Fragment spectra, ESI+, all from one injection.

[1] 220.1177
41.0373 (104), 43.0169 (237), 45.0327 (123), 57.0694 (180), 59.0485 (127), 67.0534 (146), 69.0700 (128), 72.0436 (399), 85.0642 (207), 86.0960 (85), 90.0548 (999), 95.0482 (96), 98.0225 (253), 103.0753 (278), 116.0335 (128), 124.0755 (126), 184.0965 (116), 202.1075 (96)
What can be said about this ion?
[M+H]+ of pantothenic acid (C9H17NO5); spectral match. CC(C)(CO)C(O)C(=O)NCCC(=O)O. Class: Organic oxygen compounds / Organooxygen compounds. RT = 2.3 min.
Fragment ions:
  202.1075 C9H16NO4+
  184.0965 C9H14NO3+
  124.0755 C7H10NO+
  116.0335 C4H6NO3+
  103.0753 C5H11O2+
  98.0225 C4H4NO2+
  95.0482 C6H7O+
  90.0548 C3H8NO2+
  86.0960 C5H12N+
  85.0642 C5H9O+
  72.0436 C3H6NO+
  69.0700 C5H9+
  67.0534 C5H7+
  59.0485 C3H7O+
  57.0694 C4H9+
  45.0327 C2H5O+
  43.0169 C2H3O+

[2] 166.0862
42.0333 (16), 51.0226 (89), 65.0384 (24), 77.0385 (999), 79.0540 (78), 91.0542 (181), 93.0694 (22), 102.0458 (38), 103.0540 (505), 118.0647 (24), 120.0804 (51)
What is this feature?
Putatively Phenylalanine (C9H11NO2, [M+H]+): c1cccc(CC(N)C(=O)O)c1. (Organic acids and derivatives > Carboxylic acids and derivatives). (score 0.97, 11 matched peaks). RT = 2.3 min.
Fragment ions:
  120.0804 C8H10N+ phenylalanine immonium
  118.0647 C8H8N+
  103.0540 C8H7+
  93.0694 C7H9+
  91.0542 C7H7+ benzyl/tropylium
  79.0540 C6H7+
  77.0385 C6H5+ phenyl
  65.0384 C5H5+
  51.0226 C4H3+
  42.0333 C2H4N+

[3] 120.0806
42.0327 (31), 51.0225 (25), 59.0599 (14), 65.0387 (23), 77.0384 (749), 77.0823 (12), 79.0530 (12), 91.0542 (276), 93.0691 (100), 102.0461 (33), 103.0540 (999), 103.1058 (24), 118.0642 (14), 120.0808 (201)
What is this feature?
Composition C8H10N+; not identified further. Estimated probability 1.00. RT = 2.3 min.
Fragment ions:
  120.0808 C8H10N+ precursor
  103.0540 C8H7+
  93.0691 C7H9+
  91.0542 C7H7+
  77.0384 C6H5+

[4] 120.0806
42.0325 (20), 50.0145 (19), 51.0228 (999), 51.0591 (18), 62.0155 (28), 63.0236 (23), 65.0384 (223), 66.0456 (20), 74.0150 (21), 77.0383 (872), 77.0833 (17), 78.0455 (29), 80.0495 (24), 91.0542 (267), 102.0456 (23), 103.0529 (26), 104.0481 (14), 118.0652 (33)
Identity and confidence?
Composition C8H10N+; not identified further. Class: Benzene and substituted derivatives. Estimated probability 1.00. RT = 2.3 min.
Fragment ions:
  91.0542 C7H7+
  77.0383 C6H5+
  65.0384 C5H5+
  51.0228 C4H3+

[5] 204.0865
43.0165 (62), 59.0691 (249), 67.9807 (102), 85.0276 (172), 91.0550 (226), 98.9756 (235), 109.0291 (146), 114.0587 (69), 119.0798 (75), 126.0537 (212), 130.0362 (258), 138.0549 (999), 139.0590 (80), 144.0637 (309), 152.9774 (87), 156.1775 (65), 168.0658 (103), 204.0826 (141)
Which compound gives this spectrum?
Composition C8H14NO5+; not identified further. Estimated probability 1.00. RT = 2.3 min.
Fragment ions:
  168.0658 C8H10NO3+
  138.0549 C7H8NO2+
  126.0537 C6H8NO2+
  109.0291 C6H5O2+
  85.0276 C4H5O2+
Candidates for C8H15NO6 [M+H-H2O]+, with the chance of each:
  N-Acetyl-D-Mannosamine, CC(=O)NC(C=O)C(O)C(O)C(O)CO (0.23)
  N-acetylglucosamine, CC(=O)NC1C(O)OC(CO)C(O)C1O (0.12)
  not listed (0.65)

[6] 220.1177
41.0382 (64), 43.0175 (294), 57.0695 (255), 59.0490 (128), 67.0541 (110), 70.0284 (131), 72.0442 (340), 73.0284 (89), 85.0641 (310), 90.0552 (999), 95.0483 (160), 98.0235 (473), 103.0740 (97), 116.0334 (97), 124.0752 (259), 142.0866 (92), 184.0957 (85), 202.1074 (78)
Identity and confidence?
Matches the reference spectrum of pantothenic acid. Formula C9H17NO5, ion [M+H]+, structure N(CCC(=O)O)C(=O)C(O)C(C)(C)CO. Belongs to Organooxygen compounds. RT = 2.3 min.
Fragment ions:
  202.1074 C9H16NO4+
  184.0957 C9H14NO3+
  142.0866 C7H12NO2+
  124.0752 C7H10NO+
  116.0334 C4H6NO3+
  98.0235 C4H4NO2+
  95.0483 C6H7O+
  90.0552 C3H8NO2+
  85.0641 C5H9O+
  73.0284 C3H5O2+
  72.0442 C3H6NO+
  70.0284 C3H4NO+
  67.0541 C5H7+
  59.0490 C3H7O+
  57.0695 C4H9+
  43.0175 C2H3O+
  41.0382 C3H5+

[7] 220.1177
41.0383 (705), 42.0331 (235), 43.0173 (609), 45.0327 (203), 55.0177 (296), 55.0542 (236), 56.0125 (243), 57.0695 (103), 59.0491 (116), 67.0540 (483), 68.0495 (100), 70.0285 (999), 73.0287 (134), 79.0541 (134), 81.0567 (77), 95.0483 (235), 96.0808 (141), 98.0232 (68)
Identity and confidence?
pantothenic acid, C9H17NO5, [M+H]+, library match (level 2). SMILES CC(C)(CO)C(O)C(=O)NCCC(=O)O. Belongs to Organooxygen compounds. RT = 2.3 min.
Fragment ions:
  98.0232 C4H4NO2+
  96.0808 C6H10N+
  95.0483 C6H7O+
  79.0541 C6H7+
  70.0285 C3H4NO+
  67.0540 C5H7+
  59.0491 C3H7O+
  57.0695 C4H9+
  56.0125 C2H2NO+
  55.0542 C4H7+
  55.0177 C3H3O+
  45.0327 C2H5O+
  43.0173 C2H3O+
  42.0331 C2H4N+
  41.0383 C3H5+

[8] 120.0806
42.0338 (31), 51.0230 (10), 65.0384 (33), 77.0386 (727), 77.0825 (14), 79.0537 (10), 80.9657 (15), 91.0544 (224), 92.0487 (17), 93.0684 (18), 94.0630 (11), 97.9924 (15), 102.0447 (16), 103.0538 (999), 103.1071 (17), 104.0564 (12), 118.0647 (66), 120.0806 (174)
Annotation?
Composition C8H10N+; not identified further. Estimated probability 1.00. RT = 2.3 min.
Fragment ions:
  120.0806 C8H10N+ precursor
  103.0538 C8H7+
  91.0544 C7H7+
  77.0386 C6H5+

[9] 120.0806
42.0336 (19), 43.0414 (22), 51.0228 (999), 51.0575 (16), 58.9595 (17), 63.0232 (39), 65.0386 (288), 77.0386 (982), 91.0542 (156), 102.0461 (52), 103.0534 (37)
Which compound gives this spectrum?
Composition C8H10N+; not identified further. Class: Benzene and substituted derivatives. Estimated probability 1.00. RT = 2.3 min.
Fragment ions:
  91.0542 C7H7+
  77.0386 C6H5+
  65.0386 C5H5+
  51.0228 C4H3+

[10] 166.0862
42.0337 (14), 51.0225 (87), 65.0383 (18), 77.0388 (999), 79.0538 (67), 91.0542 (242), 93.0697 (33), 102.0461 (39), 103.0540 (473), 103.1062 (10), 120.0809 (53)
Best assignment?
[M+H]+ of Phenylalanine (C9H11NO2); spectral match. NC(Cc1ccccc1)C(=O)O. Compound class: Organic acids and derivatives / Carboxylic acids and derivatives. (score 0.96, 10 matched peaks). RT = 2.3 min.
Fragment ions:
  120.0809 C8H10N+ phenylalanine immonium
  103.0540 C8H7+
  93.0697 C7H9+
  91.0542 C7H7+ benzyl/tropylium
  79.0538 C6H7+
  77.0388 C6H5+ phenyl
  65.0383 C5H5+
  51.0225 C4H3+
  42.0337 C2H4N+

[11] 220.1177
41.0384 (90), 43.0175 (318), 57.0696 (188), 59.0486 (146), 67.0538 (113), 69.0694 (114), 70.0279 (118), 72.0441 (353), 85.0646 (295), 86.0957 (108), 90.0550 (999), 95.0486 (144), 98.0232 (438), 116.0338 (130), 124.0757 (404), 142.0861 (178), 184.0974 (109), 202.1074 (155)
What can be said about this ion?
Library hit: pantothenic acid; C9H17NO5; [M+H]+; CC(C)(CO)C(O)C(=O)NCCC(=O)O. Class: Organic oxygen compounds > Organooxygen compounds. RT = 2.3 min.
Fragment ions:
  202.1074 C9H16NO4+
  184.0974 C9H14NO3+
  142.0861 C7H12NO2+
  124.0757 C7H10NO+
  116.0338 C4H6NO3+
  98.0232 C4H4NO2+
  95.0486 C6H7O+
  90.0550 C3H8NO2+
  86.0957 C5H12N+
  85.0646 C5H9O+
  72.0441 C3H6NO+
  70.0279 C3H4NO+
  69.0694 C5H9+
  67.0538 C5H7+
  59.0486 C3H7O+
  57.0696 C4H9+
  43.0175 C2H3O+
  41.0384 C3H5+

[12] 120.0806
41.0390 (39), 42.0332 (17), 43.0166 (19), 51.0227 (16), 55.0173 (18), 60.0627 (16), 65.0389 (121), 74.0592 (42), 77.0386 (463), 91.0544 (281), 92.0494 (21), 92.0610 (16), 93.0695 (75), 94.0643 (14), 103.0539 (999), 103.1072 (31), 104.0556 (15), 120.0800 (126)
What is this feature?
Composition C8H10N+; not identified further. Estimated probability 1.00. RT = 2.3 min.
Fragment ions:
  120.0800 C8H10N+ precursor
  103.0539 C8H7+
  93.0695 C7H9+
  91.0544 C7H7+
  77.0386 C6H5+
  65.0389 C5H5+

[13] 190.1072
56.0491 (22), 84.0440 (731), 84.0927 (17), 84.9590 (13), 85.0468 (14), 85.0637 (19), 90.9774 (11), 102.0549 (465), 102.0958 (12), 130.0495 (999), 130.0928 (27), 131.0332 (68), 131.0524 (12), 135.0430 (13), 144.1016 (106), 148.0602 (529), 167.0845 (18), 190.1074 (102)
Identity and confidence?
Composition C8H16NO4+; not identified further. Class: Carboxylic acids and derivatives. Estimated probability 1.00. RT = 2.3 min.
Fragment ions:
  190.1074 C8H16NO4+ precursor
  148.0602 C5H10NO4+
  144.1016 C7H14NO2+
  131.0332 C5H7O4+
  130.0495 C5H8NO3+
  102.0549 C4H8NO2+
  84.0440 C4H6NO+

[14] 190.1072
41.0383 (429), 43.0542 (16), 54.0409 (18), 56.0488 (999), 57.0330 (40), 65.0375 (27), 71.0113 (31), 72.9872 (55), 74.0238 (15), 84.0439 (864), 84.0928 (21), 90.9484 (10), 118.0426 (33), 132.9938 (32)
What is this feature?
Composition C8H16NO4+; not identified further. Class: Carboxylic acids and derivatives. Estimated probability 1.00. RT = 2.3 min.
Fragment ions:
  84.0439 C4H6NO+
  56.0488 C3H6N+
  41.0383 C3H5+

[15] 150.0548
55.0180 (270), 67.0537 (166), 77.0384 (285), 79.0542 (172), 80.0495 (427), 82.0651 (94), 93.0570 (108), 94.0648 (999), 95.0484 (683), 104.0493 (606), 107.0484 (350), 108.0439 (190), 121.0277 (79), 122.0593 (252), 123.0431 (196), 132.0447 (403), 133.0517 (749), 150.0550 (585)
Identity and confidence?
Composition C8H8NO2+; not identified further. Estimated probability 1.00. RT = 2.4 min.
Fragment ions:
  150.0550 C8H8NO2+ precursor
  133.0517 C8H7NO+•
  132.0447 C8H6NO+
  123.0431 C7H7O2+
  122.0593 C7H8NO+
  121.0277 C7H5O2+
  108.0439 C6H6NO+
  107.0484 C7H7O+
  104.0493 C7H6N+
  95.0484 C6H7O+
  94.0648 C6H8N+
  93.0570 C6H7N+•
  80.0495 C5H6N+
  79.0542 C6H7+
  77.0384 C6H5+
  67.0537 C5H7+
  55.0180 C3H3O+

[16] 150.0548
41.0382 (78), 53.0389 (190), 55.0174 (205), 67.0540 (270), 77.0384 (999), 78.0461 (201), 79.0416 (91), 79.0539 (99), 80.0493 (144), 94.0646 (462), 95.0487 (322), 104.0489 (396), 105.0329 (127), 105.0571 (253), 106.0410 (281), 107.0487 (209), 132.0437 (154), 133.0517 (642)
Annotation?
Composition C8H8NO2+; not identified further. Estimated probability 1.00. RT = 2.4 min.
Fragment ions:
  133.0517 C8H7NO+•
  132.0437 C8H6NO+
  107.0487 C7H7O+
  106.0410 C7H6O+•
  105.0571 C7H7N+•
  105.0329 C7H5O+
  104.0489 C7H6N+
  95.0487 C6H7O+
  94.0646 C6H8N+
  80.0493 C5H6N+
  79.0539 C6H7+
  78.0461 C6H6+•
  77.0384 C6H5+
  67.0540 C5H7+
  55.0174 C3H3O+
  53.0389 C4H5+
  41.0382 C3H5+

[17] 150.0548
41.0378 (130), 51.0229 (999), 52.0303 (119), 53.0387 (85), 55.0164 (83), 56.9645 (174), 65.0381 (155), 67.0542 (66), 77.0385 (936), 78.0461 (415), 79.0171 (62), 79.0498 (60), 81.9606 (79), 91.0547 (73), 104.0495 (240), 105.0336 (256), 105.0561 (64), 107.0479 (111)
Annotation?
Composition C8H8NO2+; not identified further. Estimated probability 1.00. RT = 2.4 min.
Fragment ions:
  105.0336 C7H5O+
  104.0495 C7H6N+
  91.0547 C7H7+
  79.0171 C5H3O+
  78.0461 C6H6+•
  77.0385 C6H5+
  67.0542 C5H7+
  65.0381 C5H5+
  53.0387 C4H5+
  51.0229 C4H3+
  41.0378 C3H5+

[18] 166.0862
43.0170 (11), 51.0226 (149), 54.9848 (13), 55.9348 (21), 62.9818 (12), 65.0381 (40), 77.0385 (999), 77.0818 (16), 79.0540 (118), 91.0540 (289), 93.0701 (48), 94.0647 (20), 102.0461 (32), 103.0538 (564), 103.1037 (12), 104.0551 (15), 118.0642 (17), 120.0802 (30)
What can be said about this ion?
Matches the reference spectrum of Phenylalanine. Formula C9H11NO2, ion [M+H]+, structure NC(Cc1ccccc1)C(=O)O. Compound class: Organic acids and derivatives > Carboxylic acids and derivatives. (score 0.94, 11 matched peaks). RT = 2.4 min.
Fragment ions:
  120.0802 C8H10N+ phenylalanine immonium
  118.0642 C8H8N+
  103.0538 C8H7+
  93.0701 C7H9+
  91.0540 C7H7+ benzyl/tropylium
  79.0540 C6H7+
  77.0385 C6H5+ phenyl
  65.0381 C5H5+
  51.0226 C4H3+

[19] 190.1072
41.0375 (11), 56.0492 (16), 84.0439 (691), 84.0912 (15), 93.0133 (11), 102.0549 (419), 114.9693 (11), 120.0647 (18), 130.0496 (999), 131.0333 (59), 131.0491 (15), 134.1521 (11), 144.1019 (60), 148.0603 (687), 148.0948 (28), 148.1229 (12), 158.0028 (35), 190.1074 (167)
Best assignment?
Composition C8H16NO4+; not identified further. Class: Carboxylic acids and derivatives. Estimated probability 1.00. RT = 2.4 min.
Fragment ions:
  190.1074 C8H16NO4+ precursor
  148.0603 C5H10NO4+
  144.1019 C7H14NO2+
  131.0333 C5H7O4+
  130.0496 C5H8NO3+
  102.0549 C4H8NO2+
  84.0439 C4H6NO+

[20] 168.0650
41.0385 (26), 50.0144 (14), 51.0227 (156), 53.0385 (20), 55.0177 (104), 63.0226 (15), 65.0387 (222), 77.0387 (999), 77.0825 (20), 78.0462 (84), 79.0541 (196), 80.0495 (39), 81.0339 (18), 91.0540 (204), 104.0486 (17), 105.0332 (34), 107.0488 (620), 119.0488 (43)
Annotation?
Composition C8H10NO3+; not identified further. Estimated probability 1.00. RT = 2.4 min.
Fragment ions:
  107.0488 C7H7O+
  91.0540 C7H7+
  79.0541 C6H7+
  77.0387 C6H5+
  65.0387 C5H5+
  55.0177 C3H3O+
  51.0227 C4H3+

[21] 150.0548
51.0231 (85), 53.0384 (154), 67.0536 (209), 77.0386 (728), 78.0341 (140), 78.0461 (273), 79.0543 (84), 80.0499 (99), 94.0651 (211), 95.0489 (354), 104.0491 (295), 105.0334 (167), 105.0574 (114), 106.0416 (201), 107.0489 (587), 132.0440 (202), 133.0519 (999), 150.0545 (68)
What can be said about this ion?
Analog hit: Jineol | Oc1cnc2c(O)cccc2c1 | [M+H]+ | delta -12.0000 | -C. Ion C8H8NO2+, neutral C8H7NO2. The scaffold is a hypothesis. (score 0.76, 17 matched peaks). RT = 2.4 min.
Fragment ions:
  150.0545 C8H8NO2+ precursor
  133.0519 C8H7NO+•
  132.0440 C8H6NO+
  107.0489 C7H7O+
  105.0574 C7H7N+•
  105.0334 C7H5O+
  104.0491 C7H6N+
  95.0489 C6H7O+
  94.0651 C6H8N+
  80.0499 C5H6N+
  79.0543 C6H7+
  78.0341 C5H4N+
  77.0386 C6H5+
  67.0536 C5H7+
  53.0384 C4H5+
  51.0231 C4H3+

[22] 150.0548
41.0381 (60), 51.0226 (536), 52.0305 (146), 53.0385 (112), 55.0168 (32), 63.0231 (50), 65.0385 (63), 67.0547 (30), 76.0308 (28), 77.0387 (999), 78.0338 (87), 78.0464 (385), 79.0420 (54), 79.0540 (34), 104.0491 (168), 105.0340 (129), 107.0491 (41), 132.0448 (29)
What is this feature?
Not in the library, but it fragments like Hippuric acid (O=C(O)CNC(=O)c1ccccc1) offset by -30.0106 = -CH2O. That gives C8H7NO2 ([M+H]+). The scaffold is a hypothesis. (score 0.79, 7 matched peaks). RT = 2.4 min.
Fragment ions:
  105.0340 C7H5O+
  78.0464 C6H6+•
  77.0387 C6H5+
  65.0385 C5H5+
  51.0226 C4H3+

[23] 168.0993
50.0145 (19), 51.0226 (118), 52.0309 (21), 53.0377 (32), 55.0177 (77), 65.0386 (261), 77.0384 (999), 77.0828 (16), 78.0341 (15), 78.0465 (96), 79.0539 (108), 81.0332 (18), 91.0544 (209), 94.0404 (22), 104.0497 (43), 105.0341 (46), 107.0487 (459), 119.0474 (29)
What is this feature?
Ion C7H15NNaO2+, likely [M+Na]+ of C7H15NO2; structure open. This ion alone may not settle the call. Estimated probability 0.92. RT = 2.4 min.
Fragment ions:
  91.0544 C7H7+
  79.0539 C6H7+
  77.0384 C6H5+
  65.0386 C5H5+
  55.0177 C3H3O+
  51.0226 C4H3+

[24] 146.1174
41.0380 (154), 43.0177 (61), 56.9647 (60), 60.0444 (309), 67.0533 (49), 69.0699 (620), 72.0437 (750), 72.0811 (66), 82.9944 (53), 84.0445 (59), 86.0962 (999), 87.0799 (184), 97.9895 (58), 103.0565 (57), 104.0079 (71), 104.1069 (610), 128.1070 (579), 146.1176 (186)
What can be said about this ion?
Composition C7H16NO2+; not identified further. Estimated probability 0.99. RT = 2.4 min.
Fragment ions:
  146.1176 C7H16NO2+ precursor
  128.1070 C7H14NO+
  104.1069 C5H14NO+
  87.0799 C5H11O+
  86.0962 C5H12N+
  84.0445 C4H6NO+
  72.0811 C4H10N+
  72.0437 C3H6NO+
  69.0699 C5H9+
  67.0533 C5H7+
  60.0444 C2H6NO+
  43.0177 C2H3O+
  41.0380 C3H5+

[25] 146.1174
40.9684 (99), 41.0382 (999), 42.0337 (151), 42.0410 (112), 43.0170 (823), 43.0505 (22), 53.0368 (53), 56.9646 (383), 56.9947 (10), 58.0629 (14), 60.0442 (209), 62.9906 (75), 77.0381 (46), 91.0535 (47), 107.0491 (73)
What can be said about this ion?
Composition C7H16NO2+; not identified further. Estimated probability 1.00. RT = 2.4 min.
Fragment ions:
  77.0381 C6H5+
  60.0442 C2H6NO+
  43.0170 C2H3O+
  42.0337 C2H4N+
  41.0382 C3H5+

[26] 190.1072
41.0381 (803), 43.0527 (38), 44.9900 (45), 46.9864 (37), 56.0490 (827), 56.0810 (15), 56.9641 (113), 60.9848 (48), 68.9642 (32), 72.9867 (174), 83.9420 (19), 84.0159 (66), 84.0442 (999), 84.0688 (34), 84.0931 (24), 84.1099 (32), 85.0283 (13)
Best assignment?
Composition C8H16NO4+; not identified further. Class: Carboxylic acids and derivatives. Estimated probability 1.00. RT = 2.4 min.
Fragment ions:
  84.0442 C4H6NO+
  56.0490 C3H6N+
  41.0381 C3H5+

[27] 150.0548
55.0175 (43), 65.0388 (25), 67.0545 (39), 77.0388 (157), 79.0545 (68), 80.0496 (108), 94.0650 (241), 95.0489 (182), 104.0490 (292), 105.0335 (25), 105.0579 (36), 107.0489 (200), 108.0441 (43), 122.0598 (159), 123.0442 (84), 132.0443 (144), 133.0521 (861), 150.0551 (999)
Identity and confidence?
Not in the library, but it fragments like Jineol (Oc1cnc2c(O)cccc2c1) offset by -12.0000 = -C. Ion C8H8NO2+, neutral C8H7NO2. The formula is firmer than the structure. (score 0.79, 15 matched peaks). RT = 2.4 min.
Fragment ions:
  150.0551 C8H8NO2+ precursor
  133.0521 C8H7NO+•
  132.0443 C8H6NO+
  122.0598 C7H8NO+
  107.0489 C7H7O+
  105.0335 C7H5O+
  104.0490 C7H6N+
  95.0489 C6H7O+
  94.0650 C6H8N+
  80.0496 C5H6N+
  79.0545 C6H7+
  77.0388 C6H5+
  67.0545 C5H7+
  65.0388 C5H5+

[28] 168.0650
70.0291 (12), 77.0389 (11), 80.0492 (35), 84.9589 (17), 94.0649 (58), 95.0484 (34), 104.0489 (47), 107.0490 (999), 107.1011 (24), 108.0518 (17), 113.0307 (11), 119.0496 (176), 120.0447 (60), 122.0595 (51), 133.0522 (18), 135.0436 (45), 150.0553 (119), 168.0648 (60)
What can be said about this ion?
Ion C8H10NO3+, likely [M+H]+ of C8H9NO3; structure open. Estimated probability 0.90. RT = 2.4 min.
Fragment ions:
  168.0648 C8H10NO3+ precursor
  150.0553 C8H8NO2+
  122.0595 C7H8NO+
  120.0447 C7H6NO+
  107.0490 C7H7O+
  104.0489 C7H6N+
  94.0649 C6H8N+
Candidates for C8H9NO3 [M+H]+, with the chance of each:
  1-aci-nitro-2-(4-hydroxyphenyl)ethane, [O-][N+](O)=CCc1ccc(O)cc1 (0.18)
  not listed (0.82)

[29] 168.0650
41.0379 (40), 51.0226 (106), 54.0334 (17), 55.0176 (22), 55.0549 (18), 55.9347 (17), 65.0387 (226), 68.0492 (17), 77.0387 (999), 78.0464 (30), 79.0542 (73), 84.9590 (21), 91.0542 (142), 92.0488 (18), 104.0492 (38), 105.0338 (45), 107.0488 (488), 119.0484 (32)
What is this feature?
Composition C8H10NO3+; not identified further. Estimated probability 1.00. RT = 2.4 min.
Fragment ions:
  107.0488 C7H7O+
  105.0338 C7H5O+
  91.0542 C7H7+
  79.0542 C6H7+
  77.0387 C6H5+
  65.0387 C5H5+
  51.0226 C4H3+
  41.0379 C3H5+

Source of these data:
Organism or sample type: Aspergillus section Flavi
Mass spectrometer: Agilent Quadrupole Time-of-Flight LC/MS
Time: 7 days
Extract: isopropanol:ethyl acetate (1:3) with 1% formic acid
Medium: Czapek yeast agar (CYA)
Material: agar culture plugs
Project: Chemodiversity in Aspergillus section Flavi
